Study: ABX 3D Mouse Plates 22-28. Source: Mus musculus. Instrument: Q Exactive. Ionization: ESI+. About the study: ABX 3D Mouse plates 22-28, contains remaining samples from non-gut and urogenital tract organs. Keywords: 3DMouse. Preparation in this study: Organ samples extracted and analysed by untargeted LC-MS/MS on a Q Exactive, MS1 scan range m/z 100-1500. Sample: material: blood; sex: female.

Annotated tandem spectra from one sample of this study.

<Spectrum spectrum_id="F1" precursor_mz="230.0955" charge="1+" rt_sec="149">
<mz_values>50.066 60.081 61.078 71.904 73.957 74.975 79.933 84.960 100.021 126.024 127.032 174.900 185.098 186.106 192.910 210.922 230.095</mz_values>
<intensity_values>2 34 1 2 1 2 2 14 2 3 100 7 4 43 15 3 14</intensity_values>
<assignment>"" "C3H10N+" "" "" "" "" "" "" "" "" "C5H7N2S+" "" "" "C8H16N3S+ (loss of CO2)" "" "" "precursor"</assignment>
</Spectrum>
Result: The ion is C9H16N3O2S+. Likely class: Carboxylic acids and derivatives.

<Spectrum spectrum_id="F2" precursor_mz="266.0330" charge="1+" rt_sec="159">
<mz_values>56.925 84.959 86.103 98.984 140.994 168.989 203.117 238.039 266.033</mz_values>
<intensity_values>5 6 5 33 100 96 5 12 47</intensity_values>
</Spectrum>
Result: No annotation.

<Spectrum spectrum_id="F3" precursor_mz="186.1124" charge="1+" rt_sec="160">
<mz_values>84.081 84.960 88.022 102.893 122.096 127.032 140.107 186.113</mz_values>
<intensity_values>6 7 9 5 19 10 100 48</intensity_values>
<assignment>"C5H10N+" "" "" "" "C8H12N+ (loss of CH2O2 + H2O)" "" "C8H14NO+ (loss of CH2O2)" "precursor"</assignment>
</Spectrum>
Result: C9H16NO3+; most likely C9H15NO3 as [M+H]+. No structure assigned. Likely class: Carboxylic acids and derivatives.

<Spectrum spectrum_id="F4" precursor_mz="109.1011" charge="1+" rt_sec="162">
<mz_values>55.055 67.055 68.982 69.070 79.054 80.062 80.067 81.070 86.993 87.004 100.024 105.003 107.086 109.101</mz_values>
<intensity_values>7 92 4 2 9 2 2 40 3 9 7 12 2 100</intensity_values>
<assignment>"C4H7+ (loss of C4H6)" "C5H7+ (loss of C3H6)" "" "" "C6H7+ (loss of C2H6)" "" "" "C6H9+ (loss of C2H4)" "" "" "" "" "" "precursor"</assignment>
</Spectrum>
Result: The ion is C8H13+.

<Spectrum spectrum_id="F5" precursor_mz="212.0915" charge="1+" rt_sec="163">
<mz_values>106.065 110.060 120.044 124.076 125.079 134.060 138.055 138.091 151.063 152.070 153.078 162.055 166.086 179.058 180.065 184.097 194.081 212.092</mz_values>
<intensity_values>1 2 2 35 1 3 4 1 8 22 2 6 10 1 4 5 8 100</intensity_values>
<assignment>"" "C6H8NO+" "C7H6NO+ (loss of C3H8O3)" "C7H10NO+ (loss of C3H4O3)" "" "C8H8NO+ (loss of C2H6O3)" "C7H8NO2+ (loss of C3H6O2)" "" "C8H9NO2+•" "C8H10NO2+ (loss of C2H4O2)" "" "C9H8NO2+ (loss of CH6O2)" "C9H12NO2+ (loss of CH2O2)" "" "C9H10NO3+ (loss of CH4O)" "C9H14NO3+ (loss of CO)" "C10H12NO3+ (loss of H2O)" "precursor"</assignment>
</Spectrum>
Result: C10H14NO4+; most likely C10H13NO4 as [M+H]+. No structure assigned.

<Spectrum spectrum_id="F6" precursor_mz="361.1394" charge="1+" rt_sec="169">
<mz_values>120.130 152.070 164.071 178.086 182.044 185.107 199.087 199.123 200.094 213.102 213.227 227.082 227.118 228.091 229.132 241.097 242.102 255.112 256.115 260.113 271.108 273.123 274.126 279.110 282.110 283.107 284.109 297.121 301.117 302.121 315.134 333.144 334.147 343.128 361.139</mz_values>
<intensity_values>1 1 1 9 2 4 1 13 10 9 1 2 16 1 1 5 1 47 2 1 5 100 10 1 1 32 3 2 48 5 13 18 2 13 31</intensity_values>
<assignment>"" "" "" "C10H12NO2+" "" "C12H13N2+" "" "C13H15N2+" "" "C13H13N2O+" "" "" "C14H15N2O+" "" "" "C14H13N2O2+" "" "C15H15N2O2+" "" "" "C15H15N2O3+ (loss of C3H6O3)" "C15H17N2O3+ (loss of C3H4O3)" "" "" "" "C16H15N2O3+ (loss of C2H6O3)" "" "" "C16H17N2O4+ (loss of C2H4O2)" "" "C17H19N2O4+ (loss of CH2O2)" "C17H21N2O5+ (loss of CO)" "" "C18H19N2O5+ (loss of H2O)" "precursor"</assignment>
</Spectrum>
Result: C18H21N2O6+; most likely C18H20N2O6 as [M+H]+. No structure assigned.
Possible structures for C18H20N2O6 [M+H]+ (probability): CC1=C(CCC(=O)O)C(=Cc2[nH]c(C=O)c(C)c2CCC(=O)O)NC1=O (in silico), p=0.09; Cc1c(-c2[nH]c(C=O)c(CCC(=O)O)c2C)[nH]c(C=O)c1CCC(=O)O (in silico), p=0.03; Cc1c(C=O)[nH]c(-c2[nH]c(C=O)c(C)c2CCC(=O)O)c1CCC(=O)O (in silico), p=0.03; something else, p=0.85

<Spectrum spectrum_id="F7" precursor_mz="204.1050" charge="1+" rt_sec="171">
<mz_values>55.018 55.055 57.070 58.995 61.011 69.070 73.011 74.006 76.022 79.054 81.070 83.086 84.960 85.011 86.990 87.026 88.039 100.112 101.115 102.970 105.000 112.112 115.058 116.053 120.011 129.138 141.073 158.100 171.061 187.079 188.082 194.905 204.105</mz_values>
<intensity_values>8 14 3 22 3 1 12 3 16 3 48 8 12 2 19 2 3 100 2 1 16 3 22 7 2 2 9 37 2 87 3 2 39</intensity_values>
<assignment>"C3H3O+" "C4H7+" "" "C2H3S+" "" "" "C3H5S+" "" "C2H6NS+" "" "C6H9+" "C6H11+" "" "" "C3H3OS+" "" "" "C6H14N+" "" "" "C3H5O2S+ (loss of C6H13N)" "" "C6H11S+ (loss of C3H7NO2)" "C5H10NS+ (loss of C4H8O2)" "" "" "C8H13S+ (loss of CH5NO2)" "C8H16NS+ (loss of CH2O2)" "" "C9H15O2S+ (loss of NH3)" "" "" "precursor"</assignment>
</Spectrum>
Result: The ion is C9H18NO2S+. Likely class: Carboxylic acids and derivatives.

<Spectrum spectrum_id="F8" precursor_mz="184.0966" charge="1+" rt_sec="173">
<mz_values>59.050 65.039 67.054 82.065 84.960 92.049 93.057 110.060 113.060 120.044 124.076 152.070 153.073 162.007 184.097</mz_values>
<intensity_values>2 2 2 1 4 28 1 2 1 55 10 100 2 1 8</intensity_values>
<assignment>"" "" "" "" "" "C6H6N+ (loss of C3H8O3)" "" "" "" "C7H6NO+ (loss of C2H8O2)" "C7H10NO+ (loss of C2H4O2)" "C8H10NO2+ (loss of CH4O)" "" "" "precursor"</assignment>
</Spectrum>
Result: C9H14NO3+; most likely C9H13NO3 as [M+H]+. No structure assigned.

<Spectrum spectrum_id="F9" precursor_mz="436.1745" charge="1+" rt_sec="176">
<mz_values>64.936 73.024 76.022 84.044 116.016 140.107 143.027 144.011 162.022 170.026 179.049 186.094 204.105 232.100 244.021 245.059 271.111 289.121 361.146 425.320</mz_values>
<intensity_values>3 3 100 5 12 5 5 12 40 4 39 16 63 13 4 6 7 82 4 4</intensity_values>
<assignment>"" "" "C2H6NS+" "C4H6NO+" "C4H6NOS+" "C8H14NO+" "C5H7N2OS+" "C5H6NO2S+" "C5H8NO3S+" "" "" "C9H16NOS+" "C9H18NO2S+" "C10H18NO3S+" "C7H6N3O7+" "C9H13N2O4S+" "C12H19N2O3S+" "C12H21N2O4S+" "" ""</assignment>
</Spectrum>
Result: C17H30N3O8S+; most likely C17H29N3O8S as [M+H]+. No structure assigned. Likely class: Carboxylic acids and derivatives.
Possible structures for C17H29N3O8S [M+H]+ (probability): CCCC(O)C(CC=O)SCC(NC(=O)CCC(N)C(=O)O)C(=O)NCC(=O)O, p=0.30; CCCCCC(O)C(=O)NC(CCC(=O)NC(CS)C(=O)NCC(=O)O)C(=O)O (in silico), p=0.03; something else, p=0.67

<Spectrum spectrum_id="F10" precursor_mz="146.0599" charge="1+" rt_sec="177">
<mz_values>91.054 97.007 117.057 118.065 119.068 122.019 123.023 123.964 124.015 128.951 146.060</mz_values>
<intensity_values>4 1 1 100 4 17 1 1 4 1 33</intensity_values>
<assignment>"C7H7+ (loss of C2HNO)" "" "" "C8H8N+ (loss of CO)" "" "" "" "" "" "" "precursor"</assignment>
</Spectrum>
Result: The ion is C9H8NO+. Likely class: Indoles and derivatives.

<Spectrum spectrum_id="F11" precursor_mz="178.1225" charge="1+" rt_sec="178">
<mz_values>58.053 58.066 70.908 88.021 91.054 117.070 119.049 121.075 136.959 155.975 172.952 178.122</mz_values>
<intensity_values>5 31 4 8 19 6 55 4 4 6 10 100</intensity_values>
<assignment>"" "C3H8N+" "" "" "C7H7+ (loss of C4H9NO)" "C9H9+ (loss of C2H7NO)" "C8H7O+ (loss of C3H9N)" "" "" "" "" "precursor"</assignment>
</Spectrum>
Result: The ion is C11H16NO+.
Possible structures for C11H16NO [M]+ (probability): (3-formylphenyl)methyl-trimethylazanium, C[N+](C)(C)Cc1cccc(C=O)c1, p=0.28; (2-formylphenyl)methyl-trimethylazanium, C[N+](C)(C)Cc1ccccc1C=O, p=0.27; trimethyl(phenacyl)azanium, C[N+](C)(C)CC(=O)c1ccccc1, p=0.16; (4-formylphenyl)methyl-trimethylazanium, C[N+](C)(C)Cc1ccc(C=O)cc1, p=0.04; something else, p=0.25

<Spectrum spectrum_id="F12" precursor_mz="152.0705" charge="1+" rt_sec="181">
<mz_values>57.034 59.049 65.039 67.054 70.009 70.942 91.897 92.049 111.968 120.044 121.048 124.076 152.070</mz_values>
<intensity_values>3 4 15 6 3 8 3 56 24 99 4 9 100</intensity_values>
<assignment>"" "" "C5H5+ (loss of C3H5NO2)" "C5H7+ (loss of C3H3NO2)" "" "" "" "C6H6N+ (loss of C2H4O2)" "" "C7H6NO+ (loss of CH4O)" "" "C7H10NO+ (loss of CO)" "precursor"</assignment>
</Spectrum>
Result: The ion is C8H10NO2+.

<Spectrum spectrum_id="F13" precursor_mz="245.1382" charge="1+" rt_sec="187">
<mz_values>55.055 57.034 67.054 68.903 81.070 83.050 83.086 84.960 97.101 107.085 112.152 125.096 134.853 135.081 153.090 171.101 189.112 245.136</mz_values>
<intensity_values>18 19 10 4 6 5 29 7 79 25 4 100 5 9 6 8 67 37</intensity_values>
<assignment>"C4H7+" "C3H5O+" "C5H7+" "" "C6H9+" "" "C6H11+" "" "C7H13+" "C8H11+" "" "C8H13O+" "" "C9H11O+" "C9H13O2+ (loss of C3H8O3)" "C9H15O3+ (loss of C3H6O2)" "C9H17O4+ (loss of C3H4O)" "precursor"</assignment>
</Spectrum>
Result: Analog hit: Diethyl 2-methyl-3-oxosuccinate | CCOC(=O)C(=O)C(C)C(=O)OCC | [M+H]+ | delta +42.0470 | +C3H6. (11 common, 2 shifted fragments) So [M+H]+ of C12H20O5. The link is tentative.

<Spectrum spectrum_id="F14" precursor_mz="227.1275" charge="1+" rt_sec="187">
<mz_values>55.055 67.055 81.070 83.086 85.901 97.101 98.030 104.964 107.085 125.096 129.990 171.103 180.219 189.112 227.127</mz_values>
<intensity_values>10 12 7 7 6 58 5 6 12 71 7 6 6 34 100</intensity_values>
<assignment>"C4H7+" "C5H7+" "C6H9+" "C6H11+" "" "C7H13+" "" "" "C8H11+" "C8H13O+" "" "" "" "C9H17O4+ (loss of C3H2)" "precursor"</assignment>
</Spectrum>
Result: The ion is C12H19O4+.

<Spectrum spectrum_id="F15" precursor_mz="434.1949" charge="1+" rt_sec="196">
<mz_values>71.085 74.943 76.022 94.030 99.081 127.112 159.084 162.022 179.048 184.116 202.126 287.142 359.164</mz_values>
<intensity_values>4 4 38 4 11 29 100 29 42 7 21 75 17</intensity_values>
<assignment>"C5H11+" "" "C2H6NS+" "" "C6H11O+" "C8H15O+" "C8H15OS+" "C5H8NO3S+" "" "C10H18NS+" "C10H20NOS+" "C13H23N2O3S+" "C16H27N2O5S+ (loss of C2H5NO2)"</assignment>
</Spectrum>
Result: C18H32N3O7S+; most likely C18H31N3O7S as [M+H]+. No structure assigned. Likely class: Carboxylic acids and derivatives.
Possible structures for C18H31N3O7S [M+H]+ (probability): CCCCCC(=O)CCSCC(NC(=O)CCC(N)C(=O)O)C(=O)NCC(=O)O (in silico), p=0.21; something else, p=0.79

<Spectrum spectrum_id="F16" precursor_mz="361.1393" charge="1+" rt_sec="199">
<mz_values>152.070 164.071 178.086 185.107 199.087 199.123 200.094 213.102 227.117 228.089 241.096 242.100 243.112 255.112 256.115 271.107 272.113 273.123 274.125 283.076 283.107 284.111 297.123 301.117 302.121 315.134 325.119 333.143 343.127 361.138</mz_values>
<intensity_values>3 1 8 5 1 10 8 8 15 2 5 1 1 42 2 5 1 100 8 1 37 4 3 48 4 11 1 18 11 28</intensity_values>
<assignment>"" "" "C10H12NO2+" "C12H13N2+" "" "C13H15N2+" "" "C13H13N2O+" "C14H15N2O+" "" "C14H13N2O2+" "" "" "C15H15N2O2+" "" "C15H15N2O3+ (loss of C3H6O3)" "" "C15H17N2O3+ (loss of C3H4O3)" "" "" "C16H15N2O3+ (loss of C2H6O3)" "" "" "C16H17N2O4+ (loss of C2H4O2)" "" "C17H19N2O4+ (loss of CH2O2)" "" "C17H21N2O5+ (loss of CO)" "C18H19N2O5+ (loss of H2O)" "precursor"</assignment>
</Spectrum>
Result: C18H21N2O6+; most likely C18H20N2O6 as [M+H]+. No structure assigned.
Possible structures for C18H20N2O6 [M+H]+ (probability): CC1=C(CCC(=O)O)C(=Cc2[nH]c(C=O)c(C)c2CCC(=O)O)NC1=O (in silico), p=0.09; Cc1c(-c2[nH]c(C=O)c(CCC(=O)O)c2C)[nH]c(C=O)c1CCC(=O)O (in silico), p=0.03; Cc1c(C=O)[nH]c(-c2[nH]c(C=O)c(C)c2CCC(=O)O)c1CCC(=O)O (in silico), p=0.03; something else, p=0.85

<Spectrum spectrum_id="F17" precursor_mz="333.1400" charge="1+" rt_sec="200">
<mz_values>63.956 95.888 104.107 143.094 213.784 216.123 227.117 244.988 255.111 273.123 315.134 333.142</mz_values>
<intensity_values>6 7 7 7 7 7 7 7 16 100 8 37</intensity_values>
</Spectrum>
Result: Unknown.

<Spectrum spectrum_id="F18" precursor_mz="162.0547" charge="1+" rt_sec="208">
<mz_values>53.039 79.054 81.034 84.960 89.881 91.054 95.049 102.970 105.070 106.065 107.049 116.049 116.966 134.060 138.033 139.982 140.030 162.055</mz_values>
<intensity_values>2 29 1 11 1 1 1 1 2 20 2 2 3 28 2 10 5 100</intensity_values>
<assignment>"C4H5+" "C6H7+ (loss of C3HNO2)" "C5H5O+ (loss of C4H3NO)" "" "" "C7H7+ (loss of C2HNO2)" "C6H7O+ (loss of C3HNO)" "" "" "C7H8N+ (loss of C2O2)" "C7H7O+ (loss of C2HNO)" "C8H6N+ (loss of CH2O2)" "" "C8H8NO+ (loss of CO)" "" "" "" "precursor"</assignment>
</Spectrum>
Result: The ion is C9H8NO2+.
